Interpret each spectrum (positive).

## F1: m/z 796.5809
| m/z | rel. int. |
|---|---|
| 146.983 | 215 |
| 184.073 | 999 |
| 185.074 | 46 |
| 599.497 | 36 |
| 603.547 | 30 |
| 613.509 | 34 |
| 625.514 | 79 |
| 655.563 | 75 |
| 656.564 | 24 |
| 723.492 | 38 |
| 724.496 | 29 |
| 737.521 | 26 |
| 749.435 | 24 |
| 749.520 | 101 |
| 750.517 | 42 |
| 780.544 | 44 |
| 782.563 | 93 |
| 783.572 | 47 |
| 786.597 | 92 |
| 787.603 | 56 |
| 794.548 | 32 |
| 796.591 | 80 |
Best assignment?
Composition C45H83NO8P+; not identified further. RT 8.4 min.
Assigned peaks: 796.591 = C45H83NO8P+ (precursor) | 782.563 = C44H81NO8P+ (loss of CH2) | 655.563 = C43H75O4+ | 184.073 = C5H15NO4P+ | 146.983 = C4H4O4P+

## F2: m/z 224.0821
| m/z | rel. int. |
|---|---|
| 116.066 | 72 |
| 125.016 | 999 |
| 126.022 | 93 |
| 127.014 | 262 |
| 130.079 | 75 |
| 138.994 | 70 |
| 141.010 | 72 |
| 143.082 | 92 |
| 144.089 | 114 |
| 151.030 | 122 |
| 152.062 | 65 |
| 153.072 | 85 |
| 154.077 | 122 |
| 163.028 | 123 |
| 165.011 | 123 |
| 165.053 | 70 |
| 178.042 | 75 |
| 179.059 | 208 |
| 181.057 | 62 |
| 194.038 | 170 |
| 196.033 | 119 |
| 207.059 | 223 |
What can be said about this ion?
Norketamine, NC1(c2ccccc2Cl)CCCCC1=O or a close isomer (C12H14ClNO, [M+H]+). RT 5.5 min.
Possible structures for C12H14ClNO [M+H]+ (probability): Norketamine, NC1(c2ccccc2Cl)CCCCC1=O (0.47) | not listed (0.53)
Assigned peaks: 207.059 = C12H12ClO+ (loss of NH3) | 194.038 = C10H9ClNO+ (loss of C2H6) | 178.042 = C10H9ClN+ (loss of C2H6O) | 165.011 = C9H6ClO+ (loss of C3H9N) | 151.030 = C9H8Cl+ (loss of C3H7NO) | 141.010 = C7H6ClO+ (loss of C5H9N) | 138.994 = C7H4ClO+ (loss of C5H11N) | 125.016 = C7H6Cl+ (loss of C5H9NO)

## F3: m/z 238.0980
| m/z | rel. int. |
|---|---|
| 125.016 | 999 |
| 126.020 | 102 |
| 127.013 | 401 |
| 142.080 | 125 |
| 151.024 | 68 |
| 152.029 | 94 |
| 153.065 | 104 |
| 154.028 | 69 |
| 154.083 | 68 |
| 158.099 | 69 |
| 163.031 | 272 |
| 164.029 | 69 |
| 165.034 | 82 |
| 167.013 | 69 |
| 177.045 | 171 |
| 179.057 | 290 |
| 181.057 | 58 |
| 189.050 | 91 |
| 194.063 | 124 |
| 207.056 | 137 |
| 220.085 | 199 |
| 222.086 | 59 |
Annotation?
Composition C13H17ClNO+; not identified further. RT 12.5 min.
Assigned peaks: 207.056 = C12H12ClO+ (loss of CH5N) | 177.045 = C11H10Cl+ (loss of C2H7NO) | 163.031 = C10H8Cl+ (loss of C3H9NO) | 125.016 = C7H6Cl+

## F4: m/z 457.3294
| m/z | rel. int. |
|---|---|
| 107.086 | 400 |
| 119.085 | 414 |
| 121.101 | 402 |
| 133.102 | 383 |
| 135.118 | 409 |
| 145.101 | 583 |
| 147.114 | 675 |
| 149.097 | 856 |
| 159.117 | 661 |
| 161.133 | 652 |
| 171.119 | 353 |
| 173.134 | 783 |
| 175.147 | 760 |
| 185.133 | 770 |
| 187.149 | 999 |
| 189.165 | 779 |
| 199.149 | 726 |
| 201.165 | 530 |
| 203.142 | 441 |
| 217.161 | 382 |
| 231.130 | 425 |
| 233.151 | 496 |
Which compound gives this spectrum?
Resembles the [M+H]+ spectrum of Machaerogenin (CC1(CO)CC2C3=CCC4C5(C)CCC(O)C(C)(C)C5CCC4(C)C3(C)CCC23CC1OC3=O, m/z 471.3469); the precursor differs by -CH2. Likely C29H44O4, observed as [M+H]+. The scaffold is a hypothesis. RT 6.2 min.
Assigned peaks: 217.161 = C15H21O+ | 203.142 = C14H19O+ | 201.165 = C15H21+ | 199.149 = C15H19+ | 189.165 = C14H21+ | 187.149 = C14H19+ | 185.133 = C14H17+ | 175.147 = C13H19+ | 173.134 = C13H17+ | 171.119 = C13H15+ | 161.133 = C12H17+ | 159.117 = C12H15+ | 145.101 = C11H13+ | 135.118 = C10H15+ | 133.102 = C10H13+ | 121.101 = C9H13+ | 119.085 = C9H11+ | 107.086 = C8H11+

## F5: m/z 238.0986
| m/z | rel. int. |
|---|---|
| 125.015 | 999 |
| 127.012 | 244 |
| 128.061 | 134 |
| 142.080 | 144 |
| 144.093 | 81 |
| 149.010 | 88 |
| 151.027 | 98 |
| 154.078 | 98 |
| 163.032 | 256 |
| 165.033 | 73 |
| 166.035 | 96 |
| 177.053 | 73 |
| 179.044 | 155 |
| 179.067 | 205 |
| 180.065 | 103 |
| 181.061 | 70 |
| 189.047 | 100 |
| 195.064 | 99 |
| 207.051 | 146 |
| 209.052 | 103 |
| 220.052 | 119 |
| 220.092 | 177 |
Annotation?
Composition C13H17ClNO+; not identified further. RT 11.6 min.
Assigned peaks: 189.047 = C12H10Cl+ (loss of CH7NO) | 163.032 = C10H8Cl+ (loss of C3H9NO) | 125.015 = C7H6Cl+

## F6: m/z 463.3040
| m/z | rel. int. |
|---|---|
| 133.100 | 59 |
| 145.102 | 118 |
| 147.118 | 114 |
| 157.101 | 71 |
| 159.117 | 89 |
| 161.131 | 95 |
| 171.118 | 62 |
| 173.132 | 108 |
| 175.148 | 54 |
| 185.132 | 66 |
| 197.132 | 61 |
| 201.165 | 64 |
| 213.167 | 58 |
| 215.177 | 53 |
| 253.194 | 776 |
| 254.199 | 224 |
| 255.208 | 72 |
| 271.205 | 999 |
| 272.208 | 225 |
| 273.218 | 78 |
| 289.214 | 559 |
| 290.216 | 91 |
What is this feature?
Ion C27H43O6+, likely [M+H]+ of C27H42O6; structure open. RT 5.7 min.
Assigned peaks: 289.214 = C19H29O2+ | 271.205 = C19H27O+ | 255.208 = C19H27+ | 253.194 = C19H25+ | 201.165 = C15H21+ | 197.132 = C15H17+ | 185.132 = C14H17+ | 175.148 = C13H19+ | 173.132 = C13H17+ | 171.118 = C13H15+ | 161.131 = C12H17+ | 159.117 = C12H15+ | 157.101 = C12H13+ | 147.118 = C11H15+ | 145.102 = C11H13+ | 133.100 = C10H13+

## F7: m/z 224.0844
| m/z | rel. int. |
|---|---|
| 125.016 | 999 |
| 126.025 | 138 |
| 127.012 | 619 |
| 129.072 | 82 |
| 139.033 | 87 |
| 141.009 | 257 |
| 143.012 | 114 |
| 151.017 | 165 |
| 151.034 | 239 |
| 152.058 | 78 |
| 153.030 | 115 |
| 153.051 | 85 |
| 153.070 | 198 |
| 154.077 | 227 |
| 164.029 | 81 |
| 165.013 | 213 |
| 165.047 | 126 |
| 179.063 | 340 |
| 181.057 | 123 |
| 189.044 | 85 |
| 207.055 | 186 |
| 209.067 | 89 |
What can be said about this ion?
Norketamine, NC1(c2ccccc2Cl)CCCCC1=O or a close isomer (C12H14ClNO, [M+H]+). Class: Benzene and substituted derivatives. RT 8.2 min.
Possible structures for C12H14ClNO [M+H]+ (probability): Norketamine, NC1(c2ccccc2Cl)CCCCC1=O (0.46) | not listed (0.54)
Assigned peaks: 207.055 = C12H12ClO+ (loss of NH3) | 179.063 = C11H12Cl+ (loss of CH3NO) | 165.047 = C10H10Cl+ (loss of C2H5NO) | 141.009 = C7H6ClO+ (loss of C5H9N) | 139.033 = C8H8Cl+ (loss of C4H7NO) | 129.072 = C10H9+ (loss of C2H6ClNO) | 125.016 = C7H6Cl+ (loss of C5H9NO)

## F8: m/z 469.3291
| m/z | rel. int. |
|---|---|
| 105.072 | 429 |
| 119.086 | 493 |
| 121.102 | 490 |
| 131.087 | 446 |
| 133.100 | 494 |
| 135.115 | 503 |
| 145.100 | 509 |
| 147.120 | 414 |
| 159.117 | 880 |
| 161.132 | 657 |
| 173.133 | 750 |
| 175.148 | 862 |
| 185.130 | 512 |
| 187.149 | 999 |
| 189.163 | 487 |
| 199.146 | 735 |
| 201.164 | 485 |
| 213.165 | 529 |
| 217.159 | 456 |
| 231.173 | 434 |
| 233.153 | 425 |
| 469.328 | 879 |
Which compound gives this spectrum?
Composition C30H45O4+; not identified further. RT 6.3 min.
Assigned peaks: 469.328 = C30H45O4+ (precursor) | 233.153 = C15H21O2+ | 231.173 = C16H23O+ | 217.159 = C15H21O+ | 213.165 = C16H21+ | 201.164 = C15H21+ | 199.146 = C15H19+ | 189.163 = C14H21+ | 187.149 = C14H19+ | 175.148 = C13H19+ | 173.133 = C13H17+ | 161.132 = C12H17+ | 159.117 = C12H15+ | 145.100 = C11H13+ | 133.100 = C10H13+ | 131.087 = C10H11+ | 121.102 = C9H13+ | 119.086 = C9H11+

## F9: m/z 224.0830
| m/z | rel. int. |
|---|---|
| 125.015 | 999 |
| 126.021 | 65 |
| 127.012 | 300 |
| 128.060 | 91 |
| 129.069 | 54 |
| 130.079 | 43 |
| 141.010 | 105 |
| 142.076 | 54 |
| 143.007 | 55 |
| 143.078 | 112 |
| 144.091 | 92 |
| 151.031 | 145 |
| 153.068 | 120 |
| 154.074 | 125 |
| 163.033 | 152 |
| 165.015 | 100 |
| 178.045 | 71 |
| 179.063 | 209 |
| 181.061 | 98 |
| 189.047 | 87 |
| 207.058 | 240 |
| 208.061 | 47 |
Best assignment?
Composition C12H15ClNO+; not identified further. RT 6.1 min.
Assigned peaks: 207.058 = C12H12ClO+ (loss of NH3) | 189.047 = C12H10Cl+ (loss of H2O + NH3) | 179.063 = C11H12Cl+ (loss of CH3NO) | 163.033 = C10H8Cl+ (loss of C2H7NO) | 151.031 = C9H8Cl+ (loss of C3H7NO) | 141.010 = C7H6ClO+ (loss of C5H9N) | 129.069 = C10H9+ (loss of C2H6ClNO) | 125.015 = C7H6Cl+ (loss of C5H9NO)

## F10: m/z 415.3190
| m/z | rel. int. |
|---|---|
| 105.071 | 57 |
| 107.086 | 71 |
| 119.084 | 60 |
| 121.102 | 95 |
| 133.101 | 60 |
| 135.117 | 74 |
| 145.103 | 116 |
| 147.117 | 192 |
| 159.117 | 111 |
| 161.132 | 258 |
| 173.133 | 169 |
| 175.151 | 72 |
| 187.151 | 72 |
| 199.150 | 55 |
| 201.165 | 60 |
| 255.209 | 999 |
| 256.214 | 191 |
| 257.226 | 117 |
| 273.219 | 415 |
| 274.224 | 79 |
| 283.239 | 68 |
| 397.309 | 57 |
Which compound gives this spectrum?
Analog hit: a known compound | COC(=O)C=CC(C)C1CCC2C3C(O)CC4CC(O)CCC4(C)C3CCC12C | [M+H-H2O]+ | delta +28.0313 | +C2H4. Ion formula C27H43O3+. The link is tentative. RT 7.4 min.
Assigned peaks: 397.309 = C27H41O2+ (loss of H2O) | 283.239 = C21H31+ | 273.219 = C19H29O+ | 257.226 = C19H29+ | 255.209 = C19H27+ | 201.165 = C15H21+ | 199.150 = C15H19+ | 173.133 = C13H17+ | 161.132 = C12H17+ | 159.117 = C12H15+ | 147.117 = C11H15+ | 145.103 = C11H13+ | 135.117 = C10H15+ | 133.101 = C10H13+ | 121.102 = C9H13+ | 119.084 = C9H11+ | 107.086 = C8H11+ | 105.071 = C8H9+

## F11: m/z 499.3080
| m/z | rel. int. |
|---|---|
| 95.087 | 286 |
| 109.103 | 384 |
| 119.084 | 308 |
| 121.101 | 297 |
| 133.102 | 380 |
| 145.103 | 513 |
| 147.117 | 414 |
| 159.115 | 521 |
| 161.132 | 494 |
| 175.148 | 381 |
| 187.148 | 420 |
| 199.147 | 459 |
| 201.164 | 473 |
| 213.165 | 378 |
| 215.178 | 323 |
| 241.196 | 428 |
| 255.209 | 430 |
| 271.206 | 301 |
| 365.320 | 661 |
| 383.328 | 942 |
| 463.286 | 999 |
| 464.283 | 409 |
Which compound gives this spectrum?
Ion formula probably C27H47O6S+. RT 5.7 min.
Assigned peaks: 463.286 = C27H43O4S+ (loss of 2 H2O) | 365.320 = C24H45S+ | 271.206 = C19H27O+ | 255.209 = C19H27+ | 241.196 = C18H25+ | 215.178 = C16H23+ | 213.165 = C16H21+ | 201.164 = C15H21+ | 199.147 = C15H19+ | 187.148 = C14H19+ | 175.148 = C13H19+ | 161.132 = C12H17+ | 159.115 = C12H15+ | 147.117 = C11H15+ | 145.103 = C11H13+ | 133.102 = C10H13+ | 121.101 = C9H13+ | 119.084 = C9H11+ | 109.103 = C8H13+ | 95.087 = C7H11+

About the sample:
Source given for the study: animalia
Mass spectrometer: maXis
Preparation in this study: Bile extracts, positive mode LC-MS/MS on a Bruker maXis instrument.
Method: positive mode LC-MS/MS, maXis
Material: bile
Project: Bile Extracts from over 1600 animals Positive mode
